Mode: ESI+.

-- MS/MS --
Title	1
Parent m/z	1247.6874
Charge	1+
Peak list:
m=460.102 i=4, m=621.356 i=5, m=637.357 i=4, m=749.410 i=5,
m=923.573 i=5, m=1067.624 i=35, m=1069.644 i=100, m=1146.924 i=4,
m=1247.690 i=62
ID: No confident match or formula. RT 407 s.

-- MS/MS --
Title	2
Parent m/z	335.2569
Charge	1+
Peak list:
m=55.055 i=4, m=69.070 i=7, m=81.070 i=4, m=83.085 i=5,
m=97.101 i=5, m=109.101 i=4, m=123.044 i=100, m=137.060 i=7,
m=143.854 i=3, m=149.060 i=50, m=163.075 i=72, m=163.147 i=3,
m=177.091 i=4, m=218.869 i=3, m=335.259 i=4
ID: The ion is C21H35O3+. (p = 0.97). RT 409 s.
Assigned peaks: 335.259: C21H35O3+ precursor; 177.091: C11H13O2+; 163.075: C10H11O2+; 149.060: C9H9O2+; 137.060: C8H9O2+; 123.044: C7H7O2+; 109.101: C8H13+; 97.101: C7H13+; 83.085: C6H11+; 69.070: C5H9+

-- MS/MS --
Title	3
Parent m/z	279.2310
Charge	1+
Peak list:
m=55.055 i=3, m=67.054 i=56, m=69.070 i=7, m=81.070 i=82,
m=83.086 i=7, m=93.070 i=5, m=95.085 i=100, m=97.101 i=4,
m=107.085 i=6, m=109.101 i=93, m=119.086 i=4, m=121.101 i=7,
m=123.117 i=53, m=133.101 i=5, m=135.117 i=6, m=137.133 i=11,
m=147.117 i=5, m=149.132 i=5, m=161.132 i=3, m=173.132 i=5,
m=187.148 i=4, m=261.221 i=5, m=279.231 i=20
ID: The ion is C18H31O2+. Class: Fatty Acyls. (p = 1.00). RT 414 s.
Assigned peaks: 279.231: C18H31O2+ precursor; 261.221: C18H29O+; 149.132: C11H17+; 147.117: C11H15+; 137.133: C10H17+; 135.117: C10H15+; 133.101: C10H13+; 123.117: C9H15+; 121.101: C9H13+; 119.086: C9H11+; 109.101: C8H13+; 107.085: C8H11+; 97.101: C7H13+; 95.085: C7H11+; 93.070: C7H9+; 83.086: C6H11+; 81.070: C6H9+; 69.070: C5H9+; 67.054: C5H7+

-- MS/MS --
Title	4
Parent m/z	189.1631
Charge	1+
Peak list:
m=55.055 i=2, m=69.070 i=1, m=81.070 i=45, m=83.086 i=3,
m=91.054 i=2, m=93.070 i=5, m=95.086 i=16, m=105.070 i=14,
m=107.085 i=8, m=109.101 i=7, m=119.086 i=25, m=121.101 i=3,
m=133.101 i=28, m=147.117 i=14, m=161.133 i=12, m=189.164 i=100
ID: The ion is C14H21+. (p = 1.00). RT 425 s.
Assigned peaks: 189.164: C14H21+ precursor; 161.133: C12H17+; 147.117: C11H15+; 133.101: C10H13+; 121.101: C9H13+; 119.086: C9H11+; 109.101: C8H13+; 107.085: C8H11+; 105.070: C8H9+; 95.086: C7H11+; 93.070: C7H9+; 91.054: C7H7+; 83.086: C6H11+; 81.070: C6H9+; 55.055: C4H7+

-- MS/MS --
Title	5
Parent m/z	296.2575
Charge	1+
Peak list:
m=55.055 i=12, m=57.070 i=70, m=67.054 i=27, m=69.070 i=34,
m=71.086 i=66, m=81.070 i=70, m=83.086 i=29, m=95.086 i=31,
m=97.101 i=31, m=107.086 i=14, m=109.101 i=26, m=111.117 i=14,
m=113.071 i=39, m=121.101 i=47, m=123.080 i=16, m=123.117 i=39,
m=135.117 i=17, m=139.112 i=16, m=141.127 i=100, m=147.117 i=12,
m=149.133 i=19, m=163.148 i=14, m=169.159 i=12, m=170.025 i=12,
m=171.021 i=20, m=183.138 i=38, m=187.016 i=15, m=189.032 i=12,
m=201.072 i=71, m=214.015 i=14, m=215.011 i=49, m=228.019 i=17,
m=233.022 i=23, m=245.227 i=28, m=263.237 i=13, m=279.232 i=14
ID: The ion is C18H34NO2+. (p = 0.99). RT 422 s.
Assigned peaks: 279.232: C18H31O2+; 183.138: C11H19O2+; 169.159: C11H21O+; 163.148: C12H19+; 149.133: C11H17+; 147.117: C11H15+; 141.127: C9H17O+; 139.112: C9H15O+; 135.117: C10H15+; 123.117: C9H15+; 123.080: C8H11O+; 121.101: C9H13+; 111.117: C8H15+; 109.101: C8H13+; 107.086: C8H11+; 97.101: C7H13+; 95.086: C7H11+; 83.086: C6H11+; 81.070: C6H9+; 71.086: C5H11+; 69.070: C5H9+; 67.054: C5H7+; 57.070: C4H9+; 55.055: C4H7+

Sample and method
Organism: Ursus arctos
MS platform: Q Exactive
Extract: 50% methanol
Material: feces
Method: LC-MS/MS, Q Exactive, DDA
Study: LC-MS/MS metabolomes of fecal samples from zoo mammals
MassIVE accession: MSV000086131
